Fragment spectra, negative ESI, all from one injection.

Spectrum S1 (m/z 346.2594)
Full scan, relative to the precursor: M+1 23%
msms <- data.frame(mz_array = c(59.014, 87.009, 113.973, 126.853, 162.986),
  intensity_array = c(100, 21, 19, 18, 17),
  label = c("C2H3O2-", "C3H3O3-", NA, NA, NA))
What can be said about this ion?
Ion formula C18H36NO5-; adduct and structure open. RT 853 s. Collision energy 30.

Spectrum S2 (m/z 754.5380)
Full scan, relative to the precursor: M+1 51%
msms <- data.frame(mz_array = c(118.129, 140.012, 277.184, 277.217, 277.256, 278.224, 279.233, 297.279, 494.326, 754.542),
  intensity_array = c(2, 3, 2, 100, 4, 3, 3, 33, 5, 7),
  label = c(NA, NA, NA, "C18H29O2-", NA, NA, NA, "C19H37O2-", "C24H49NO7P-", "precursor"))
Best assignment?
PE 18:3_19:0, C42H78NO8P, [M-H]-; phosphatidylethanolamine by its class-specific fragments. RT 871 s. Collision energy 30.

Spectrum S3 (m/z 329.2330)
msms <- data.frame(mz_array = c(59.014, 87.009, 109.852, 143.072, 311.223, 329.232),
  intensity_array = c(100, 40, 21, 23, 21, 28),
  label = c("C2H3O2-", "C3H3O3-", NA, "C7H11O3-", "C18H31O4- (loss of H2O)", "precursor"))
Identity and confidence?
Ion formula C18H33O5-; adduct and structure open. RT 831 s. Collision energy 30.

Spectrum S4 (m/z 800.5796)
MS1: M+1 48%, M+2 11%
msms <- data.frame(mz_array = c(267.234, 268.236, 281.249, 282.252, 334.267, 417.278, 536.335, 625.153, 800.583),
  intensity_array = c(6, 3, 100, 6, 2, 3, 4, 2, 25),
  label = c("C17H31O2-", NA, "C18H33O2-", NA, NA, NA, "C26H51NO8P-", NA, "precursor"))
Identity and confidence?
Likely formula C44H84NO9P ([M-H]-, ion C44H83NO9P-). Likely class: Glycerophospholipids. RT 858 s. Collision energy 30.

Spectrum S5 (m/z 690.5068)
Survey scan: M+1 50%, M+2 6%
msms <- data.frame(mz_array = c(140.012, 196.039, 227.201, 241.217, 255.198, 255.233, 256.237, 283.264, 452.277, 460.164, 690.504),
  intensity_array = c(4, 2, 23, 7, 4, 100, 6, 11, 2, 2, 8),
  label = c("C2H7NO4P-", NA, "C14H27O2-", "C15H29O2-", NA, "C16H31O2-", NA, "C18H35O2-", NA, NA, "precursor"))
Identity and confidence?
phosphatidylethanolamine; PE 16:0_16:0; C37H74NO8P; [M-H]-. RT 825 s. Collision energy 30.

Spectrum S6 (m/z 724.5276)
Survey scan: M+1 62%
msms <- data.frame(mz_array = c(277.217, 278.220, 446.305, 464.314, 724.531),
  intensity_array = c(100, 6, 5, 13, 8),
  label = c("C18H29O2-", NA, "C23H45NO5P-", "C23H47NO6P-", "precursor"))
Which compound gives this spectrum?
Lipid PE O-36:4 (C41H76NO7P, [M-H]-); chains and positions are not fixed. RT 865 s. Collision energy 30.

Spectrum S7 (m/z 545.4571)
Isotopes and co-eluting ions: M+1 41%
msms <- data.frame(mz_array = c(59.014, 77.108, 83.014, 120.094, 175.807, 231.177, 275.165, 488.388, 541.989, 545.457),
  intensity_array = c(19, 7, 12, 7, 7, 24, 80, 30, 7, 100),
  label = c("C2H3O2-", NA, "C4H3O2-", NA, NA, NA, "C17H23O3-", "C31H52O4-•", NA, "precursor"))
Which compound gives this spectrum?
Likely formula C35H62O4 ([M-H]-, ion C35H61O4-). RT 834 s. Collision energy 30.

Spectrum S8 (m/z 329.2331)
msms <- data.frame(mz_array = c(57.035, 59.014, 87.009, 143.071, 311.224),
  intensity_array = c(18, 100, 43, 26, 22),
  label = c("C3H5O-", "C2H3O2-", "C3H3O3-", "C7H11O3-", NA))
Annotation?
Ion formula C18H33O5-; adduct and structure open. RT 860 s. Collision energy 30.

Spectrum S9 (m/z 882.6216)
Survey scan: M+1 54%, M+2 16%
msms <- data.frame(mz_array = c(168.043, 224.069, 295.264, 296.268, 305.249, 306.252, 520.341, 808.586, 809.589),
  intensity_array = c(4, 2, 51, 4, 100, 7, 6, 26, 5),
  label = c(NA, NA, "C19H35O2-", NA, "C20H33O2-", NA, "C26H51NO7P-", "C46H83NO8P- (loss of C3H6O2)", NA))
What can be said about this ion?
Lipid: PC 19:1_20:3 (C47H86NO8P, [M+CH3COO]-). RT 823 s. Collision energy 30.

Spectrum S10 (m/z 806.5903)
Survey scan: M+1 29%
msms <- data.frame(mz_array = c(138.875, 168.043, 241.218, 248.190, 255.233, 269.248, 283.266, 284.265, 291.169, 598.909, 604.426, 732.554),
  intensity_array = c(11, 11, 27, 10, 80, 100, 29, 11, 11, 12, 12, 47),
  label = c(NA, "C4H11NO4P-", "C15H29O2-", NA, "C16H31O2-", "C17H33O2-", NA, NA, NA, NA, NA, "C40H79NO8P- (loss of C3H6O2)"))
Annotation?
Lipid: PC 33:0 (C41H82NO8P, [M+CH3COO]-). RT 859 s. Collision energy 30.

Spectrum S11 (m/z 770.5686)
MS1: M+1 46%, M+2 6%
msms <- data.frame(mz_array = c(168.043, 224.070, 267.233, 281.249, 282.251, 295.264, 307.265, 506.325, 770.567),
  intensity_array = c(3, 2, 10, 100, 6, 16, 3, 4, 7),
  label = c(NA, NA, "C17H31O2-", "C18H33O2-", NA, "C19H35O2-", NA, NA, "precursor"))
What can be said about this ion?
Likely formula C43H82NO8P ([M-H]-, ion C43H81NO8P-). Likely class: Glycerophospholipids. RT 816 s. Collision energy 30.

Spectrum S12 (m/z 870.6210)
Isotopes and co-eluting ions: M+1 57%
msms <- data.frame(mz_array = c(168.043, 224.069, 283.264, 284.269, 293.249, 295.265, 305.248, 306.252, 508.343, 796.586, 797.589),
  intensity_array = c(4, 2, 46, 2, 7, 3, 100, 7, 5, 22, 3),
  label = c(NA, NA, "C18H35O2-", NA, "C19H33O2-", NA, "C20H33O2-", NA, NA, "C45H83NO8P- (loss of C3H6O2)", NA))
Which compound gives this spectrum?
Fragments are those of a phosphatidylcholine. Mass fits PC 18:0_20:3, C46H86NO8P, as [M+CH3COO]-. Chain lengths come from the fragments; sn-positions and double-bond positions are open. RT 867 s. Collision energy 30.

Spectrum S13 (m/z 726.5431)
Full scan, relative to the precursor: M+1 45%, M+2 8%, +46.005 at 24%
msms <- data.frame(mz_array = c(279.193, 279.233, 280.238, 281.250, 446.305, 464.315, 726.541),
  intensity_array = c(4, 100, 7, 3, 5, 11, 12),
  label = c(NA, "C18H31O2-", NA, NA, "C23H45NO5P-", "C23H47NO6P-", "precursor"))
Identity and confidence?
Likely formula C41H78NO7P ([M-H]-, ion C41H77NO7P-). RT 822 s. Collision energy 30.

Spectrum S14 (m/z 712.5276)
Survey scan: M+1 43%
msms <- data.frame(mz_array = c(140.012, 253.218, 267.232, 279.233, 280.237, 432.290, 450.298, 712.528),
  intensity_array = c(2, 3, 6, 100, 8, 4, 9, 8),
  label = c(NA, NA, "C17H31O2-", "C18H31O2-", NA, NA, "C22H45NO6P-", "precursor"))
What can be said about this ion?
Likely formula C40H76NO7P ([M-H]-, ion C40H75NO7P-). Likely class: Glycerophospholipids. RT 869 s. Collision energy 30.

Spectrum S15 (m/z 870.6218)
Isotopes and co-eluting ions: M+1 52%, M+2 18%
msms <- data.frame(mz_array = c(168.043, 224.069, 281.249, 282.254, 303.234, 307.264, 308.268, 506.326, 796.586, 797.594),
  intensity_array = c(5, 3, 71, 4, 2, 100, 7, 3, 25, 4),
  label = c("C4H11NO4P-", NA, "C18H33O2-", NA, NA, "C20H35O2-", NA, NA, "C45H83NO8P- (loss of C3H6O2)", NA))
What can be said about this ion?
Fragments are those of a phosphatidylcholine. Mass fits PC 18:1_20:2, C46H86NO8P, as [M+CH3COO]-. RT 817 s. Collision energy 30.

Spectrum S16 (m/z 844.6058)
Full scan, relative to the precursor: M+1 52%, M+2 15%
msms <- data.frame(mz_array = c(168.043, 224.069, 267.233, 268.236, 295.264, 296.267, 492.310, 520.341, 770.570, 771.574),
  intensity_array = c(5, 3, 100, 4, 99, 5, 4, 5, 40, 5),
  label = c("C4H11NO4P-", NA, "C17H31O2-", NA, "C19H35O2-", NA, "C24H47NO7P-", "C26H51NO7P-", "C43H81NO8P- (loss of C3H6O2)", NA))
Which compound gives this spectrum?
phosphatidylcholine; PC 17:1_19:1; C44H84NO8P; [M+CH3COO]-. RT 849 s. Collision energy 30.

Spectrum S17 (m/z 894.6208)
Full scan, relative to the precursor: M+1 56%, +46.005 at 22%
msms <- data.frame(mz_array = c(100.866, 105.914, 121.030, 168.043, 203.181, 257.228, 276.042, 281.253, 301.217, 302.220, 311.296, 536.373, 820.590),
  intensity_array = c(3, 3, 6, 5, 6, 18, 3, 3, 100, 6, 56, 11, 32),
  label = c(NA, NA, "C7H5O2-", "C4H11NO4P-", "C15H23-", "C19H29-", NA, NA, "C20H29O2-", NA, "C20H39O2-", "C27H55NO7P-", NA))
What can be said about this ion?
phosphatidylcholine; PC 20:0_20:5; C48H86NO8P; [M+CH3COO]-. RT 863 s. Collision energy 30.

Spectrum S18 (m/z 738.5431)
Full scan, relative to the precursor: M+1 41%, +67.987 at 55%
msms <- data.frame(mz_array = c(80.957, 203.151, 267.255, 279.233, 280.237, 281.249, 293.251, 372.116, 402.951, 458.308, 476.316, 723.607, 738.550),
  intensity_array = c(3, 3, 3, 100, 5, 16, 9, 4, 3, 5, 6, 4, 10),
  label = c(NA, NA, NA, "C18H31O2-", NA, "C18H33O2-", NA, NA, NA, NA, NA, NA, "precursor"))
Best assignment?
Tentative composition C42H77NO7P-. RT 869 s. Collision energy 30.

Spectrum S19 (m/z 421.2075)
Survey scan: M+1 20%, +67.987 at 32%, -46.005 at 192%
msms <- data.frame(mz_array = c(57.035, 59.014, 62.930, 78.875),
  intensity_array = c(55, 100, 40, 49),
  label = c("C3H5O-", "C2H3O2-", NA, NA))
Annotation?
Ion formula C19H33O10-; adduct and structure open. RT 827 s. Collision energy 30.

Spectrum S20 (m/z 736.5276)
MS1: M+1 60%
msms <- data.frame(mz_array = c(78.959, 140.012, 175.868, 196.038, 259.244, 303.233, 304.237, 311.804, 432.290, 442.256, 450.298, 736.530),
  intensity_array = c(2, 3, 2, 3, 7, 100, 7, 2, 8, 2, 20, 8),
  label = c(NA, NA, NA, NA, "C19H31-", "C20H31O2-", NA, NA, NA, NA, "C22H45NO6P-", "precursor"))
Best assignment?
Likely formula C42H76NO7P ([M-H]-, ion C42H75NO7P-). Likely class: Glycerophospholipids. RT 849 s. Collision energy 30.

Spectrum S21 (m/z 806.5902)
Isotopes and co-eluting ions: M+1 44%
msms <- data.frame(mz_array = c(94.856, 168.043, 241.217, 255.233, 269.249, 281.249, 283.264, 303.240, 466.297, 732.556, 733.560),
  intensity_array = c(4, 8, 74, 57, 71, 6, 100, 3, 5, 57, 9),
  label = c(NA, "C4H11NO4P-", "C15H29O2-", "C16H31O2-", "C17H33O2-", "C18H33O2-", "C18H35O2-", NA, NA, "C40H79NO8P- (loss of C3H6O2)", NA))
Annotation?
Level 3: PC 33:0 | C41H82NO8P | [M+CH3COO]-. RT 832 s. Collision energy 30.

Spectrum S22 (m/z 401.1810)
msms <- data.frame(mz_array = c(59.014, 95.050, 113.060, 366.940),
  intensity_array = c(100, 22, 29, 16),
  label = c("C2H3O2-", "C6H7O-", "C6H9O2-", NA))
What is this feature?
Ion formula C19H29O9-; adduct and structure open. RT 835 s. Collision energy 30.

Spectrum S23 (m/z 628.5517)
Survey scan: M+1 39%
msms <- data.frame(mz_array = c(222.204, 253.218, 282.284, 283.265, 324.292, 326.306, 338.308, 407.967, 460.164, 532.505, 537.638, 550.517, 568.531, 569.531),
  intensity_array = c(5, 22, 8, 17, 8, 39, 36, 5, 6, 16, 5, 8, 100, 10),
  label = c(NA, "C16H29O2-", NA, NA, NA, "C20H40NO2-", NA, NA, NA, NA, NA, NA, "C35H70NO4- (loss of C2H4O2)", NA))
What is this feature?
Likely formula C35H71NO4 ([M+CH3COO]-, ion C37H74NO6-). Likely class: Sphingolipids. RT 817 s. Collision energy 30.

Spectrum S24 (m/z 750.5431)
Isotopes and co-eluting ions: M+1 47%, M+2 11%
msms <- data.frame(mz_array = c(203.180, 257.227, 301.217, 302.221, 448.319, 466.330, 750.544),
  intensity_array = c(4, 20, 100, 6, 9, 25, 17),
  label = c(NA, "C19H29-", "C20H29O2-", NA, "C23H47NO5P-", "C23H49NO6P-", "precursor"))
Annotation?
Likely formula C43H78NO7P ([M-H]-, ion C43H77NO7P-). Likely class: Glycerophospholipids. RT 859 s. Collision energy 30.

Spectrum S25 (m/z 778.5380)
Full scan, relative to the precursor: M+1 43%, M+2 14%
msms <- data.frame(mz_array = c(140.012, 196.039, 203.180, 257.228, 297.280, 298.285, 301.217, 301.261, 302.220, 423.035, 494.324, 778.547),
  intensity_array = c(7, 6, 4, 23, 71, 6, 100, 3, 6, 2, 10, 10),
  label = c("C2H7NO4P-", "C5H11NO5P-", NA, "C19H29-", "C19H37O2-", NA, "C20H29O2-", NA, NA, NA, "C24H49NO7P-", "precursor"))
Identity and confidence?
Lipid: PE 19:0_20:5 (C44H78NO8P, [M-H]-). RT 831 s. Collision energy 30.

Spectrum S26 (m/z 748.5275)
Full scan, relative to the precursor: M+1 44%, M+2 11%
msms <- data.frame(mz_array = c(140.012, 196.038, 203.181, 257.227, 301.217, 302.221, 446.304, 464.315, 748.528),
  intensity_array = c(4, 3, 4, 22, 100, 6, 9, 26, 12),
  label = c("C2H7NO4P-", NA, NA, "C19H29-", "C20H29O2-", NA, "C23H45NO5P-", "C23H47NO6P-", "precursor"))
Best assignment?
Ion formula C43H75NO7P-; adduct and structure open. Likely class: Glycerophospholipids. RT 833 s. Collision energy 30.

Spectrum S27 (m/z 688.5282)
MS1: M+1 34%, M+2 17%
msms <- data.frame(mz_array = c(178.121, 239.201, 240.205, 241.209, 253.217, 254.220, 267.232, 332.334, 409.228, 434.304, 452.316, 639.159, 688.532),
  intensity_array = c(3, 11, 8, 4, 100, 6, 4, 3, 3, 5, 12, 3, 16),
  label = c(NA, "C15H27O2-", NA, NA, "C16H29O2-", NA, NA, NA, NA, "C22H45NO5P-", "C22H47NO6P-", NA, "precursor"))
Best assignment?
Ion formula C38H75NO7P-; adduct and structure open. RT 867 s. Collision energy 30.

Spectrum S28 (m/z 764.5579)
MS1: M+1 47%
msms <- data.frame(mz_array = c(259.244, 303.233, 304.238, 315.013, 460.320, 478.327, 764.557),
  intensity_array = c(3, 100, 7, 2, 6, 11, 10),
  label = c(NA, "C20H31O2-", NA, NA, "C24H47NO5P-", NA, "precursor"))
Identity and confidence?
Likely formula C44H80NO7P ([M-H]-, ion C44H79NO7P-). RT 866 s. Collision energy 30.

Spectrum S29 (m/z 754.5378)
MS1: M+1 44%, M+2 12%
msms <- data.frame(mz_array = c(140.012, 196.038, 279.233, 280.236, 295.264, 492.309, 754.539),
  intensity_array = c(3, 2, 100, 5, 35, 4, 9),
  label = c(NA, NA, "C18H31O2-", NA, "C19H35O2-", "C24H47NO7P-", "precursor"))
Which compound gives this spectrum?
Fragments are those of a phosphatidylethanolamine. Mass fits PE 18:2_19:1, C42H78NO8P, as [M-H]-. RT 830 s. Collision energy 30.

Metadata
Species: Caenorhabditis elegans
MS platform: Thermo Orbitrap ID-X Tribrid
This injection: medium: NGM plates with OP50, 51 mM NaCl; time: day 1 adult; genotype: osm-8(dr170) ptr-23(dr180) double mutant; material: whole worms (day 1 adults); method: negative mode lipidomics, C18; chromatography: Reversed phase; Thermo Accucore Vanquish C18+ UHPLC (100 x 2.1mm, 1.5um)
Project: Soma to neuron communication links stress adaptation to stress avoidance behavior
